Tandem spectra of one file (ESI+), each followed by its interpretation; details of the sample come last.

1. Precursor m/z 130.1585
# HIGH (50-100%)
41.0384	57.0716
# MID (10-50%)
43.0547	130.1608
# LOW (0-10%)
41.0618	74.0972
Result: Ion formula C8H20N+; adduct and structure open. Likely class: Organonitrogen compounds. Estimated probability 1.00. It comes off at 5.1 min.
Peak assignments: 41.0384: C3H5+ (loss of C5H15N); 43.0547: C3H7+ (loss of C5H13N)

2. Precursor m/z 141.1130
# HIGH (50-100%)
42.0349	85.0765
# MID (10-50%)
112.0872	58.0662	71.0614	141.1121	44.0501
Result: Putatively Methenamine (C6H12N4, [M+H]+): C1N2CN3CN1CN(C2)C3. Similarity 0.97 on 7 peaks. It comes off at 5.3 min.
Peak assignments: 42.0349: C2H4N+ (loss of C4H9N3); 44.0501: C2H6N+ (loss of C4H7N3); 58.0662: C3H8N+ (loss of C3H5N3); 71.0614: C3H7N2+ (loss of C3H6N2); 85.0765: C4H9N2+ (loss of C2H4N2); 112.0872: C5H10N3+ (loss of CH3N); 141.1121: C6H13N4+ (precursor)

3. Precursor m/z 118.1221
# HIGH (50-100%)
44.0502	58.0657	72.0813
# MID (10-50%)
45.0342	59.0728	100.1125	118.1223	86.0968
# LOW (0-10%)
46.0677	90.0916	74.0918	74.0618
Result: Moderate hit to N,N-Diethylethanolamine, CCN(CC)CCO; C6H15NO as [M+H]+. The formula is firmer than the structure. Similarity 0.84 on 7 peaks. It comes off at 5.6 min.
Peak assignments: 44.0502: C2H6N+ (loss of C4H10O); 45.0342: C2H5O+ (loss of C4H11N); 58.0657: C3H8N+ (loss of C3H8O); 72.0813: C4H10N+ (loss of C2H6O); 100.1125: C6H14N+ (loss of H2O); 118.1223: C6H16NO+ (precursor)

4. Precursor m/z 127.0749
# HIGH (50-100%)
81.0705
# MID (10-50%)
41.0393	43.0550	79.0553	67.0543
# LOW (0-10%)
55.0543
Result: Ion formula C7H11O2+; adduct and structure open. Estimated probability 1.00. It comes off at 5.1 min.
Peak assignments: 41.0393: C3H5+ (loss of C4H6O2); 43.0550: C3H7+ (loss of C4H4O2); 55.0543: C4H7+ (loss of C3H4O2); 67.0543: C5H7+ (loss of C2H4O2); 79.0553: C6H7+ (loss of CH4O2); 81.0705: C6H9+ (loss of CH2O2)

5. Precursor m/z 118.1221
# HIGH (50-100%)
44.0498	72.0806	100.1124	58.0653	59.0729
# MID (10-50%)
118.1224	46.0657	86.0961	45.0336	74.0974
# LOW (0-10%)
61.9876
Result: [M+H]+ of C6H15NO. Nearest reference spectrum N,N-Diethylethanolamine, CCN(CC)CCO; the fit is partial, so an isomer is as likely. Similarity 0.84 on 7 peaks. It comes off at 5.0 min.
Peak assignments: 44.0498: C2H6N+ (loss of C4H10O); 45.0336: C2H5O+ (loss of C4H11N); 46.0657: C2H8N+ (loss of C4H8O); 58.0653: C3H8N+ (loss of C3H8O); 72.0806: C4H10N+ (loss of C2H6O); 74.0974: C4H12N+ (loss of C2H4O); 100.1124: C6H14N+ (loss of H2O); 118.1224: C6H16NO+ (precursor)

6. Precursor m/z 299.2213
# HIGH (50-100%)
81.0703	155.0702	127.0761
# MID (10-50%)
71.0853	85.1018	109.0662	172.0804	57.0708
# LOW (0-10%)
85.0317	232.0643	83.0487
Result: C17H31O4+; most likely C17H30O4 as [M+H]+. No structure assigned. Estimated probability 0.98. It comes off at 5.2 min.
Peak assignments: 57.0708: C4H9+; 71.0853: C5H11+; 81.0703: C6H9+; 83.0487: C5H7O+; 85.1018: C6H13+; 127.0761: C7H11O2+; 155.0702: C8H11O3+
Possible structures for C17H30O4 [M+H]+ (probability): 2-(7-methyloctoxycarbonyl)cyclohexane-1-carboxylic acid, CC(C)CCCCCCOC(=O)C1CCCCC1C(=O)O (in silico): 0.07; Mono-isononyl-cyclohexane-1,2-dicarboxylate, CCCCC(C)CCCOC(=O)C1CCCCC1C(=O)O: 0.05; something else: 0.88

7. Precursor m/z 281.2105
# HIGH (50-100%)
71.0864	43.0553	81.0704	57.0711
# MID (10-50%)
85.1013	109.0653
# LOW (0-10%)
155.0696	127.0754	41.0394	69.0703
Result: Ion formula C17H29O3+; adduct and structure open. Estimated probability 0.99. It comes off at 5.2 min.
Peak assignments: 43.0553: C3H7+; 71.0864: C5H11+; 81.0704: C6H9+; 85.1013: C6H13+; 109.0653: C7H9O+; 127.0754: C7H11O2+; 155.0696: C8H11O3+

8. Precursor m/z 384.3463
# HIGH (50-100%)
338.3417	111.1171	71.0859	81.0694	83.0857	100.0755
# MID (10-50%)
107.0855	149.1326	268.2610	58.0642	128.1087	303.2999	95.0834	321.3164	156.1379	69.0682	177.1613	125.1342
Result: C23H46NO3+; most likely C23H45NO3 as [M+H]+. No structure assigned. Estimated probability 0.95. It comes off at 5.4 min.
Peak assignments: 58.0642: C3H8N+; 71.0859: C5H11+; 81.0694: C6H9+; 83.0857: C6H11+; 100.0755: C5H10NO+; 107.0855: C8H11+; 111.1171: C8H15+; 149.1326: C11H17+; 156.1379: C9H18NO+; 321.3164: C22H41O+ (loss of CH5NO2); 338.3417: C22H44NO+ (loss of CH2O2)

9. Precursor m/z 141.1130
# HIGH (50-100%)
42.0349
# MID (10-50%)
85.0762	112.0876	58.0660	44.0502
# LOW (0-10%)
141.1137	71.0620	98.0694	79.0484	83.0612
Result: Putatively Methenamine (C6H12N4, [M+H]+): C1N2CN3CN1CN(C2)C3. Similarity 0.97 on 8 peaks. It comes off at 4.7 min.
Peak assignments: 42.0349: C2H4N+ (loss of C4H9N3); 44.0502: C2H6N+ (loss of C4H7N3); 58.0660: C3H8N+ (loss of C3H5N3); 83.0612: C4H7N2+ (loss of C2H6N2); 85.0762: C4H9N2+ (loss of C2H4N2); 112.0876: C5H10N3+ (loss of CH3N); 141.1137: C6H13N4+ (precursor)

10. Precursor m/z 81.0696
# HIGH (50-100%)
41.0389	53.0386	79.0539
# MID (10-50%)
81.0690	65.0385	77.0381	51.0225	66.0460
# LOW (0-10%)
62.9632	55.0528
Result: Tentative composition C6H9+. Estimated probability 0.73. It comes off at 4.8 min.
Peak assignments: 41.0389: C3H5+ (loss of C3H4); 51.0225: C4H3+ (loss of C2H6); 53.0386: C4H5+ (loss of C2H4); 65.0385: C5H5+ (loss of CH4); 81.0690: C6H9+ (precursor)

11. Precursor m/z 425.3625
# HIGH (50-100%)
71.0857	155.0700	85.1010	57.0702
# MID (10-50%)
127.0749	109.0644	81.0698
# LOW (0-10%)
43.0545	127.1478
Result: C26H48O4, seen as [M+H]+. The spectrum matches DINCH, CC(C)CCCCCCOC(=O)C1CCCCC1C(=O)OCCCCCCC(C)C (MSI level 2). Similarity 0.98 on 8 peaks. It comes off at 5.3 min.
Peak assignments: 57.0702: C4H9+; 71.0857: C5H11+; 81.0698: C6H9+; 85.1010: C6H13+; 109.0644: C7H9O+; 127.0749: C7H11O2+; 127.1478: C9H19+; 155.0700: C8H11O3+

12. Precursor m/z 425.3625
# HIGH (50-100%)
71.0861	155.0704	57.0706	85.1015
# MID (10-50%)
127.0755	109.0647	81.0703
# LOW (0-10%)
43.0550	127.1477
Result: Putatively DINCH (C26H48O4, [M+H]+): CC(C)CCCCCCOC(=O)C1CCCCC1C(=O)OCCCCCCC(C)C. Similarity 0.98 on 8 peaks. It comes off at 4.7 min.
Peak assignments: 57.0706: C4H9+; 71.0861: C5H11+; 81.0703: C6H9+; 85.1015: C6H13+; 109.0647: C7H9O+; 127.0755: C7H11O2+; 127.1477: C9H19+; 155.0704: C8H11O3+

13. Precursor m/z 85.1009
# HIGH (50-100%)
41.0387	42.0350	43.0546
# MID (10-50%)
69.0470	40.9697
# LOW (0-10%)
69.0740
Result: Ion formula C6H13+; adduct and structure open. Estimated probability 0.99. It comes off at 5.5 min.
Peak assignments: 41.0387: C3H5+ (loss of C3H8); 43.0546: C3H7+ (loss of C3H6)

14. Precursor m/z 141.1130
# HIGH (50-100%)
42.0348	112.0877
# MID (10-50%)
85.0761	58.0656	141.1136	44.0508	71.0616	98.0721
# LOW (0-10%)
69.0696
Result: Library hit: Methenamine; C6H12N4; [M+H]+; C1N2CN3CN1CN(C2)C3. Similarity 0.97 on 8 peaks. It comes off at 5.3 min.
Peak assignments: 42.0348: C2H4N+ (loss of C4H9N3); 58.0656: C3H8N+ (loss of C3H5N3); 71.0616: C3H7N2+ (loss of C3H6N2); 85.0761: C4H9N2+ (loss of C2H4N2); 98.0721: C4H8N3+ (loss of C2H5N); 112.0877: C5H10N3+ (loss of CH3N); 141.1136: C6H13N4+ (precursor)

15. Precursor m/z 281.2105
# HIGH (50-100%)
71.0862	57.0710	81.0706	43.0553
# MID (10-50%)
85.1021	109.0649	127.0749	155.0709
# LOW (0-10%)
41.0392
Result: Ion formula C17H29O3+; adduct and structure open. Estimated probability 0.99. It comes off at 5.2 min.
Peak assignments: 41.0392: C3H5+; 43.0553: C3H7+; 57.0710: C4H9+; 71.0862: C5H11+; 81.0706: C6H9+; 85.1021: C6H13+; 109.0649: C7H9O+; 127.0749: C7H11O2+; 155.0709: C8H11O3+

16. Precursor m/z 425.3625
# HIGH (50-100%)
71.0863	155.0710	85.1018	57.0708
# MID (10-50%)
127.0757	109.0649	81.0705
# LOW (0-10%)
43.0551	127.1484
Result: DINCH, C26H48O4, [M+H]+, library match (level 2). SMILES C1CCC(C(=O)OCCCCCCC(C)C)C(C(=O)OCCCCCCC(C)C)C1. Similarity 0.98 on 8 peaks. It comes off at 5.2 min.
Peak assignments: 57.0708: C4H9+; 71.0863: C5H11+; 81.0705: C6H9+; 85.1018: C6H13+; 109.0649: C7H9O+; 127.0757: C7H11O2+; 127.1484: C9H19+; 155.0710: C8H11O3+

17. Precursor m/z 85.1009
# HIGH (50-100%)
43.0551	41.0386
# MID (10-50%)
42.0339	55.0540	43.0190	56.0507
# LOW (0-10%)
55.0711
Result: Ion formula C6H13+; adduct and structure open. Estimated probability 0.92. It comes off at 4.9 min.
Peak assignments: 41.0386: C3H5+ (loss of C3H8); 43.0551: C3H7+ (loss of C3H6); 55.0540: C4H7+ (loss of C2H6)

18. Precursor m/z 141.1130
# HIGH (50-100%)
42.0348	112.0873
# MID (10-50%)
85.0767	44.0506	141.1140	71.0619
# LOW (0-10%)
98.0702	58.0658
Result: [M+H]+ of Methenamine (C6H12N4); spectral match. C1N2CN3CN1CN(C3)C2. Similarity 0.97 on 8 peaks. It comes off at 4.8 min.
Peak assignments: 42.0348: C2H4N+ (loss of C4H9N3); 44.0506: C2H6N+ (loss of C4H7N3); 58.0658: C3H8N+ (loss of C3H5N3); 85.0767: C4H9N2+ (loss of C2H4N2); 98.0702: C4H8N3+ (loss of C2H5N); 112.0873: C5H10N3+ (loss of CH3N); 141.1140: C6H13N4+ (precursor)

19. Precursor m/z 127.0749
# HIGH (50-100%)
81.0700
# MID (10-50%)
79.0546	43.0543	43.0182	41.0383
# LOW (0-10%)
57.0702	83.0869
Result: Ion formula C7H11O2+; adduct and structure open. Estimated probability 1.00. It comes off at 5.0 min.
Peak assignments: 41.0383: C3H5+ (loss of C4H6O2); 43.0182: C2H3O+ (loss of C5H8O); 43.0543: C3H7+ (loss of C4H4O2); 57.0702: C4H9+ (loss of C3H2O2); 79.0546: C6H7+ (loss of CH4O2); 81.0700: C6H9+ (loss of CH2O2)

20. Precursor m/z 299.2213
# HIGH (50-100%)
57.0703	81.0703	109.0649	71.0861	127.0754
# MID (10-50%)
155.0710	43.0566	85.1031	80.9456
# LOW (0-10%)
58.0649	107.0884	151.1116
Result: C17H31O4+; most likely C17H30O4 as [M+H]+. No structure assigned. Estimated probability 0.99. It comes off at 5.2 min.
Peak assignments: 57.0703: C4H9+; 71.0861: C5H11+; 81.0703: C6H9+; 109.0649: C7H9O+; 127.0754: C7H11O2+; 151.1116: C10H15O+; 155.0710: C8H11O3+
Possible structures for C17H30O4 [M+H]+ (probability): 2-(7-methyloctoxycarbonyl)cyclohexane-1-carboxylic acid, CC(C)CCCCCCOC(=O)C1CCCCC1C(=O)O (in silico): 0.07; Mono-isononyl-cyclohexane-1,2-dicarboxylate, CCCCC(C)CCCOC(=O)C1CCCCC1C(=O)O: 0.05; something else: 0.88

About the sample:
Source: Homo sapiens
Mass spectrometer: 6545 Q-TOF LC/MS
Sample: a blank or control run
Study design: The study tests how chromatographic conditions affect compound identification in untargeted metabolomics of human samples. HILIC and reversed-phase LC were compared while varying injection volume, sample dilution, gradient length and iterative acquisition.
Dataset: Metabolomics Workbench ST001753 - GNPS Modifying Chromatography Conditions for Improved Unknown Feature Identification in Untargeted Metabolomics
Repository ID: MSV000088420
